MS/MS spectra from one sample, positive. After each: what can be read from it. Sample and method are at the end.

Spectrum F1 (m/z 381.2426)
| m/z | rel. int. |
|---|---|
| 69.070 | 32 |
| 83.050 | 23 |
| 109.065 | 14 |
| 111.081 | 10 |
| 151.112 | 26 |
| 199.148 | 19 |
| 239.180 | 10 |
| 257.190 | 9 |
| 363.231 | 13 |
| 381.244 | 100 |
Fragment formulas: 151.112 C10H15O+, 69.070 C5H9+. Ion formula C25H33O3+; adduct and structure open. Estimated probability 0.99. It comes off at 583 s.

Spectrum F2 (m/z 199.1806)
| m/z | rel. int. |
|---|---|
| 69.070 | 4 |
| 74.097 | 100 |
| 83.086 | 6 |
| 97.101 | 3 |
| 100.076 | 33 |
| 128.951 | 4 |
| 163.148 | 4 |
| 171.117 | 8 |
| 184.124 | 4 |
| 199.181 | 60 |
Fragments: 100.076 C5H10NO+, 83.086 C6H11+, 74.097 C4H12N+, 69.070 C5H9+. Likely formula C11H22N2O ([M+H]+, ion C11H23N2O+). Estimated probability 0.94. It comes off at 587 s.
Candidates for C11H22N2O [M+H]+, with the chance of each: 3-cyclohexyl-1,1-diethylurea, CCN(CC)C(=O)NC1CCCCC1 (0.20) | other (0.80)

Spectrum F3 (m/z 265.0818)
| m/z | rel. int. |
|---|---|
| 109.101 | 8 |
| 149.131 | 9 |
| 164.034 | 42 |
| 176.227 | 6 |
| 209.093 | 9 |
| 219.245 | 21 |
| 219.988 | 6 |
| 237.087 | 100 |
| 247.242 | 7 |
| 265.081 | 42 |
Ion formula C12H13N2O5+; adduct and structure open. Possibly formed in the source. Estimated probability 0.93. It comes off at 603 s.

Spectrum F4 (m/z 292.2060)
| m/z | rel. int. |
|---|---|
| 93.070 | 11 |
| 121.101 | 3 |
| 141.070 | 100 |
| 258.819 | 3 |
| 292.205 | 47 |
Assigned ions: 141.070 C11H9+, 93.070 C7H9+. Ion formula C21H26N+; adduct and structure open. Likely class: Naphthalenes. Estimated probability 1.00. It comes off at 539 s.

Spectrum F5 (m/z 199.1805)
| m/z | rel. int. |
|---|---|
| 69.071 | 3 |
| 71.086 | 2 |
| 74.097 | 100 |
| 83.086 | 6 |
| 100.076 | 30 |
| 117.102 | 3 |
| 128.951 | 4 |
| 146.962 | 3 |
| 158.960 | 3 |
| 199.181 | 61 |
Peaks explained: 100.076 C5H10NO+, 74.097 C4H12N+. Likely formula C11H22N2O ([M+H]+, ion C11H23N2O+). Likely class: Organic carbonic acids and derivatives. Estimated probability 0.97. It comes off at 594 s.

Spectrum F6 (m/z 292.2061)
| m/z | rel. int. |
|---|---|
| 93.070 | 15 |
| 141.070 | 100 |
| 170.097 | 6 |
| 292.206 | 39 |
Main product ions: 170.097 C12H12N+, 141.070 C11H9+, 93.070 C7H9+. Ion formula C21H26N+; adduct and structure open. Estimated probability 1.00. It comes off at 523 s.

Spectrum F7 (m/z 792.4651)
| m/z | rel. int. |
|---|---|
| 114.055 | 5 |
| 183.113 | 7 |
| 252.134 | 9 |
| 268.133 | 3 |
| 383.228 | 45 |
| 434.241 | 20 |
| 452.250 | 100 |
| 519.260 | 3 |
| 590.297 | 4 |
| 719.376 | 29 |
Not annotated. It comes off at 574 s.

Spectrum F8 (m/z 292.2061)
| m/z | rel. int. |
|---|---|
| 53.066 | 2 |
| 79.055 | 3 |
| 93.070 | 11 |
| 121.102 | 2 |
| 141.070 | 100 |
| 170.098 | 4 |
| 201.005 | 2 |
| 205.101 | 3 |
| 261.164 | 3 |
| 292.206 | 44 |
Fragments: 141.070 C11H9+, 93.070 C7H9+. Ion formula C21H26N+; adduct and structure open. Likely class: Naphthalenes. Estimated probability 1.00. It comes off at 490 s.

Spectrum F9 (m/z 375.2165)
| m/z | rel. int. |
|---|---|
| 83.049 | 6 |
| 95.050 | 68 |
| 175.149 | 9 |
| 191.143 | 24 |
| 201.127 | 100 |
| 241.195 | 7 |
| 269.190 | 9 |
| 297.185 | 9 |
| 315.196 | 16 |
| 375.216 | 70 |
Peaks explained: 201.127 C14H17O+, 95.050 C6H7O+. Ion formula C22H31O5+; adduct and structure open. Estimated probability 1.00. It comes off at 558 s.

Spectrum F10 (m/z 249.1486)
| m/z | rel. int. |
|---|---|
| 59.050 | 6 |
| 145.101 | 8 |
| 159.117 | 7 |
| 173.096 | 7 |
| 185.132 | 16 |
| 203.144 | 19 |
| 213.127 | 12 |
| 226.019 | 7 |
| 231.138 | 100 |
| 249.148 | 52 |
Fragment formulas: 231.138 C15H19O2+, 213.127 C15H17O+, 203.144 C14H19O+, 173.096 C12H13O+, 159.117 C12H15+, 145.101 C11H13+. Ion formula C15H21O3+; adduct and structure open. Estimated probability 1.00. It comes off at 480 s.

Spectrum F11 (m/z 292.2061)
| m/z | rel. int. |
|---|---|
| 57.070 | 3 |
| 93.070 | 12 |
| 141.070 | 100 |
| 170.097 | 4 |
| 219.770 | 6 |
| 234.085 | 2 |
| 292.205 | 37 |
Main product ions: 170.097 C12H12N+, 141.070 C11H9+, 93.070 C7H9+. Ion formula C21H26N+; adduct and structure open. Estimated probability 1.00. It comes off at 517 s.

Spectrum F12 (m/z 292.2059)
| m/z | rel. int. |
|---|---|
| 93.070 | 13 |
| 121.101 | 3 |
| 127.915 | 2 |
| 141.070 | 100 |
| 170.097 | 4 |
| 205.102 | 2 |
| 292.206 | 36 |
Assigned ions: 170.097 C12H12N+, 141.070 C11H9+, 121.101 C9H13+, 93.070 C7H9+. Neutral formula C21H25N ([M+H]+); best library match Terbinafine, SMILES CN(CC=CC#CC(C)(C)C)Cc1cccc2ccccc12. No standard was run, so an isomer is possible. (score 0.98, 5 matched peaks). It comes off at 479 s.

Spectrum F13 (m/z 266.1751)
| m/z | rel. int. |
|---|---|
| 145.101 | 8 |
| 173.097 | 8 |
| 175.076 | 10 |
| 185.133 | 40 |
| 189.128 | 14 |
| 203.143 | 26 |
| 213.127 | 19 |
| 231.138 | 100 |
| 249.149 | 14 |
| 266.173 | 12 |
Fragment formulas: 231.138 C15H19O2+, 203.143 C14H19O+, 185.133 C14H17+. Likely formula C15H20O3 ([M+NH4]+, ion C15H24NO3+). Estimated probability 0.96. It comes off at 474 s.
Candidates for C15H20O3 [M+NH4]+, with the chance of each: parthenolide, C=C1C(=O)OC2C1CCC(C)=CCCC1(C)OC21 (0.25) | C=C1C(=O)OC2CC(C)C(CCC(C)=O)=CCC12 (0.04) | other (0.71)

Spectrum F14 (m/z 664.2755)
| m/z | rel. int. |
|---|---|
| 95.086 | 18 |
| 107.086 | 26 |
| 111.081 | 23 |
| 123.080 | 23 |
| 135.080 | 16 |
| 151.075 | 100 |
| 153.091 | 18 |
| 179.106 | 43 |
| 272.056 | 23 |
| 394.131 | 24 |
Main product ions: 272.056 C14H10NO5+, 179.106 C11H15O2+, 151.075 C9H11O2+, 123.080 C8H11O+, 111.081 C7H11O+, 107.086 C8H11+. Ion formula C36H42NO11+; adduct and structure open. Estimated probability 0.91. It comes off at 591 s.

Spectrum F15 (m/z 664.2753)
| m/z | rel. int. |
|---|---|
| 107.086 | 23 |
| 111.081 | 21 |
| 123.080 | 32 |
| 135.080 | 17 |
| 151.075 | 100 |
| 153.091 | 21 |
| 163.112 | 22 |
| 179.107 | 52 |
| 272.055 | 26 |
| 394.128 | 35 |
Peaks explained: 394.128 C22H20NO6+, 179.107 C11H15O2+, 151.075 C9H11O2+, 123.080 C8H11O+. Ion formula C36H42NO11+; adduct and structure open. Estimated probability 0.91. It comes off at 585 s.

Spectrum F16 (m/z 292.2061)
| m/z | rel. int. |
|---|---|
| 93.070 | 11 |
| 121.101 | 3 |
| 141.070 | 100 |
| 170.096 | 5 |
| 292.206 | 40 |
Assigned ions: 170.096 C12H12N+, 141.070 C11H9+, 93.070 C7H9+. Ion formula C21H26N+; adduct and structure open. Likely class: Naphthalenes. Estimated probability 1.00. It comes off at 534 s.

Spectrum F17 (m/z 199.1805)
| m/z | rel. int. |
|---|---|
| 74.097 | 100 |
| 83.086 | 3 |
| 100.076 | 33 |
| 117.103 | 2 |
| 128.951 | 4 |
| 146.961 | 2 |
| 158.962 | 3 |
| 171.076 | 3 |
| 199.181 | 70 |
Fragment formulas: 100.076 C5H10NO+, 74.097 C4H12N+. Likely formula C11H22N2O ([M+H]+, ion C11H23N2O+). Likely class: Organic carbonic acids and derivatives. Estimated probability 0.98. It comes off at 579 s.

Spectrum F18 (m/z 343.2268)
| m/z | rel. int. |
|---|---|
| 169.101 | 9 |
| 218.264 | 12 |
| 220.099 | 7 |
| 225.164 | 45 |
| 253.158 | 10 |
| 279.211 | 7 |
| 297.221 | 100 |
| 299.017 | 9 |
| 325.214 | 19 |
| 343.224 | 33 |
Ion formula C22H31O3+; adduct and structure open. Estimated probability 1.00. It comes off at 577 s.

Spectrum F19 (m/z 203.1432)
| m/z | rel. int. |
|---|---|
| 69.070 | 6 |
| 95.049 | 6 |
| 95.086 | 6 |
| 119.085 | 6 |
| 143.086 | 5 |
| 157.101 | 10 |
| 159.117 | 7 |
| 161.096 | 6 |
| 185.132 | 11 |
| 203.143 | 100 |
Main product ions: 185.132 C14H17+, 161.096 C11H13O+, 159.117 C12H15+, 157.101 C12H13+, 119.085 C9H11+, 95.086 C7H11+. Ion formula C14H19O+; adduct and structure open. Estimated probability 1.00. It comes off at 593 s.

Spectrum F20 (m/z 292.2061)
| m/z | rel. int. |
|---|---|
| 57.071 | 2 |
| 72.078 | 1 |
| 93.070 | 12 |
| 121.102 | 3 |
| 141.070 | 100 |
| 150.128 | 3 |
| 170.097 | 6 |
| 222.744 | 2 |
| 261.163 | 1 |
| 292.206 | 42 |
Assigned ions: 170.097 C12H12N+, 141.070 C11H9+, 93.070 C7H9+. Ion formula C21H26N+; adduct and structure open. Likely class: Naphthalenes. Estimated probability 1.00. It comes off at 457 s.

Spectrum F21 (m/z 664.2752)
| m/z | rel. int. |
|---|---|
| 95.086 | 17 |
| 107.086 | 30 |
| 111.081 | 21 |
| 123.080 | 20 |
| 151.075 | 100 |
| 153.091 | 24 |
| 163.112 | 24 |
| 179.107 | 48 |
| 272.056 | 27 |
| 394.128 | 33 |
Peaks explained: 394.128 C22H20NO6+, 179.107 C11H15O2+, 151.075 C9H11O2+, 107.086 C8H11+. Ion formula C36H42NO11+; adduct and structure open. Estimated probability 0.91. It comes off at 602 s.

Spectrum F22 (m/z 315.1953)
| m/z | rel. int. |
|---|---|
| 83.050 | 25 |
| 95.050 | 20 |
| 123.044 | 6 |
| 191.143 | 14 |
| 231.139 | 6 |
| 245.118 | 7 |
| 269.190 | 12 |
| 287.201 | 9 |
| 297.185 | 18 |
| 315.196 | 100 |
Ion formula C20H27O3+; adduct and structure open. Likely class: Prenol lipids. Estimated probability 0.99. It comes off at 559 s.

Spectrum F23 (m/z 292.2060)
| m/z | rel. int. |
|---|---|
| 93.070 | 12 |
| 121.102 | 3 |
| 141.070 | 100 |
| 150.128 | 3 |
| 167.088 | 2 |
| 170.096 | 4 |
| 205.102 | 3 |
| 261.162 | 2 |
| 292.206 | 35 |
Peaks explained: 205.102 C16H13+, 170.096 C12H12N+, 150.128 C10H16N+, 141.070 C11H9+, 93.070 C7H9+. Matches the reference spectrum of Terbinafine. Formula C21H25N, ion [M+H]+, structure c1(CN(C)CC=CC#CC(C)(C)C)cccc2ccccc12. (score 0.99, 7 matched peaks). It comes off at 485 s.

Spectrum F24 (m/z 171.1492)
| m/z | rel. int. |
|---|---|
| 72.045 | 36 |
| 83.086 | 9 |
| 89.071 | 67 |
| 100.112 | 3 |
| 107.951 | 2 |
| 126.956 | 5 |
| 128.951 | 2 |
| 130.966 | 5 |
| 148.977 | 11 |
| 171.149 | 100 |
Fragment formulas: 100.112 C6H14N+, 89.071 C3H9N2O+, 83.086 C6H11+, 72.045 C3H6NO+. Likely formula C9H18N2O ([M+H]+, ion C9H19N2O+). Estimated probability 0.95. It comes off at 563 s.
Candidates for C9H18N2O [M+H]+, with the chance of each: 3-Cyclohexyl-1,1-dimethylurea, CN(C)C(=O)NC1CCCCC1 (0.28) | other (0.72)

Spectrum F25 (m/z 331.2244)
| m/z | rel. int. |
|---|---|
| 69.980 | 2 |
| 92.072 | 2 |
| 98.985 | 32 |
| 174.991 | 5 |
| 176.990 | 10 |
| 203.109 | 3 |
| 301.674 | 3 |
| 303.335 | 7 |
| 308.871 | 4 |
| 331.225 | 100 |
Unknown. It comes off at 525 s.

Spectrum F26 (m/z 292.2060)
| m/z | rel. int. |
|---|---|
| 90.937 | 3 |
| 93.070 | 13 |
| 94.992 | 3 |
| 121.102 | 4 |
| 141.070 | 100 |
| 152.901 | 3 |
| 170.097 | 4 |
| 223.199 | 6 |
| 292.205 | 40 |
Main product ions: 170.097 C12H12N+, 141.070 C11H9+, 93.070 C7H9+. Ion formula C21H26N+; adduct and structure open. Likely class: Naphthalenes. Estimated probability 1.00. It comes off at 545 s.

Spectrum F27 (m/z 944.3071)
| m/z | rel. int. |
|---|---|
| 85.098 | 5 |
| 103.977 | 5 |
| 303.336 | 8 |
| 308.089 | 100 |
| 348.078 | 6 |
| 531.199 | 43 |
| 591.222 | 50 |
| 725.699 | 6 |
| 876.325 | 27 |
Unassigned. It comes off at 567 s.

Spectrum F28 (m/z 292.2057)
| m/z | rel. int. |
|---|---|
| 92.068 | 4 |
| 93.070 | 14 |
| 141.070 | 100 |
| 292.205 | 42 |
Assigned ions: 141.070 C11H9+, 93.070 C7H9+. Ion formula C21H26N+; adduct and structure open. Likely class: Naphthalenes. Estimated probability 1.00. It comes off at 560 s.

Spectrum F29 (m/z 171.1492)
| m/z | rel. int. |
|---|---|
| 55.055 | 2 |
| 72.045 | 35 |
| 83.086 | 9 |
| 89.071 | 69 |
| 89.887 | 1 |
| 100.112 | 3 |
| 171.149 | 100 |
Assigned ions: 89.071 C3H9N2O+, 83.086 C6H11+, 72.045 C3H6NO+. Likely formula C9H18N2O ([M+H]+, ion C9H19N2O+). Estimated probability 0.90. It comes off at 604 s.
Candidates for C9H18N2O [M+H]+, with the chance of each: 3-Cyclohexyl-1,1-dimethylurea, CN(C)C(=O)NC1CCCCC1 (0.15) | other (0.85)

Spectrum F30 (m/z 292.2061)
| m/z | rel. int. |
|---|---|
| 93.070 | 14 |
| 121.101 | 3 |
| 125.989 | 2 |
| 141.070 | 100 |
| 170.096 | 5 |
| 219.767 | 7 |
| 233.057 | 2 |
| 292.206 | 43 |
Ion formula C21H26N+; adduct and structure open. Likely class: Naphthalenes. Estimated probability 1.00. It comes off at 512 s.

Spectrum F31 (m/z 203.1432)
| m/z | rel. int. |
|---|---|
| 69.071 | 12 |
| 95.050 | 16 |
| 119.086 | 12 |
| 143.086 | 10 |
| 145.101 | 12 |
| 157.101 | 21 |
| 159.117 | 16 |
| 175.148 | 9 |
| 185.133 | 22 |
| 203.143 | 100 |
Fragment formulas: 185.133 C14H17+, 157.101 C12H13+. Ion formula C14H19O+; adduct and structure open. Estimated probability 1.00. It comes off at 582 s.

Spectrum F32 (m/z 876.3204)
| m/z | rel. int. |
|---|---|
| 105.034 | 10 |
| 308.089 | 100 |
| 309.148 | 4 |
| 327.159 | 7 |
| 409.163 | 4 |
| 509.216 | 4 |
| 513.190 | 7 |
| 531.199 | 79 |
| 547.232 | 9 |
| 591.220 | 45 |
Assigned ions: 531.199 C29H32NaO8+, 308.089 C16H15NNaO4+. Tentative: Paclitaxel (C47H51NO14, [M+Na]+), CC(=O)OC1C(=O)C2(C)C(O)CC3OCC3(OC(C)=O)C2C(OC(=O)c2ccccc2)C2(O)CC(OC(=O)C(O)C(N=C(O)c3ccccc3)c3ccccc3)C(C)=C1C2(C)C, or a close isomer. Ambiguous: Taxol (CC(=O)OC1=C2C(C)C(OC(=O)C(O)C(NC(=O)c3ccccc3)c3ccccc3)CC(O)(C(OC(=O)c3ccccc3)C3C4(OC(C)=O)COC4CC(O)C3(C)C1=O)C2(C)C) fits too. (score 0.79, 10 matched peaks). It comes off at 584 s.

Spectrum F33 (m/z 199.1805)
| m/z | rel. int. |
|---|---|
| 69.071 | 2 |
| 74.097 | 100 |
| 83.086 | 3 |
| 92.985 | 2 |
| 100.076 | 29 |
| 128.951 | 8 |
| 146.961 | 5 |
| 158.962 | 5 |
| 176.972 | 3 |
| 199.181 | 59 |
Assigned ions: 100.076 C5H10NO+, 74.097 C4H12N+. Likely formula C11H22N2O ([M+H]+, ion C11H23N2O+). Likely class: Organic carbonic acids and derivatives. Estimated probability 0.98. It comes off at 573 s.

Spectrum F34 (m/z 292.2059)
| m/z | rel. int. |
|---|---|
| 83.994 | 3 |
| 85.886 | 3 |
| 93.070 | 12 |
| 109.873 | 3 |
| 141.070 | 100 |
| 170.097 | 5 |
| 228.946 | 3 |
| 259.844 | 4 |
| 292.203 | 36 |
Fragment formulas: 170.097 C12H12N+, 141.070 C11H9+, 93.070 C7H9+. Ion formula C21H26N+; adduct and structure open. Estimated probability 1.00. It comes off at 569 s.

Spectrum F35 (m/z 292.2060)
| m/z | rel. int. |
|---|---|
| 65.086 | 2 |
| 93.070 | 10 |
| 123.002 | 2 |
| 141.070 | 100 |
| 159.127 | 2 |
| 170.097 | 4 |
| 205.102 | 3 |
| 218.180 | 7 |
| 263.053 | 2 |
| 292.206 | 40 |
Main product ions: 141.070 C11H9+, 93.070 C7H9+. Ion formula C21H26N+; adduct and structure open. Likely class: Naphthalenes. Estimated probability 1.00. It comes off at 502 s.

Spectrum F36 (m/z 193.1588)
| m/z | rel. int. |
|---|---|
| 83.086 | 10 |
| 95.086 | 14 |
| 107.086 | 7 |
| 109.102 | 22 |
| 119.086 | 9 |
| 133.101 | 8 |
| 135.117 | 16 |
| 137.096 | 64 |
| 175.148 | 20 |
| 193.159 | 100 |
Assigned ions: 175.148 C13H19+, 137.096 C9H13O+, 109.102 C8H13+. Ion formula C13H21O+; adduct and structure open. Estimated probability 1.00. It comes off at 603 s.

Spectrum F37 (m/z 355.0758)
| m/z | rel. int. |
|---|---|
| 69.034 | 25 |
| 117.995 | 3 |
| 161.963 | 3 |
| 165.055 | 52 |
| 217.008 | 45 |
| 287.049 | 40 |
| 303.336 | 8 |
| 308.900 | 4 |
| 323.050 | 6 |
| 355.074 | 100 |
Unassigned. It comes off at 470 s.

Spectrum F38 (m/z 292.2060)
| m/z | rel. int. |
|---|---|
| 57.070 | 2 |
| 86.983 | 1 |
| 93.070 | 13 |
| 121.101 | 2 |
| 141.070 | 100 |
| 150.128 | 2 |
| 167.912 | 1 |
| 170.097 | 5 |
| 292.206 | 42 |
Peaks explained: 170.097 C12H12N+, 150.128 C10H16N+, 141.070 C11H9+, 121.101 C9H13+, 93.070 C7H9+. Level 2: Terbinafine | C21H25N | [M+H]+ | CN(CC=CC#CC(C)(C)C)Cc1cccc2ccccc12 A positional isomer or stereoisomer could give the same spectrum. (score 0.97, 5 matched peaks). It comes off at 468 s.

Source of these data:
Mass spectrometer: Q Exactive HF
Preparation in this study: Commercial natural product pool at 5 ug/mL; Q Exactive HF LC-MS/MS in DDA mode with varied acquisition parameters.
Method: DDA, NCE 20
Dose: 5 ug/mL
Material: commercial natural products pool
Data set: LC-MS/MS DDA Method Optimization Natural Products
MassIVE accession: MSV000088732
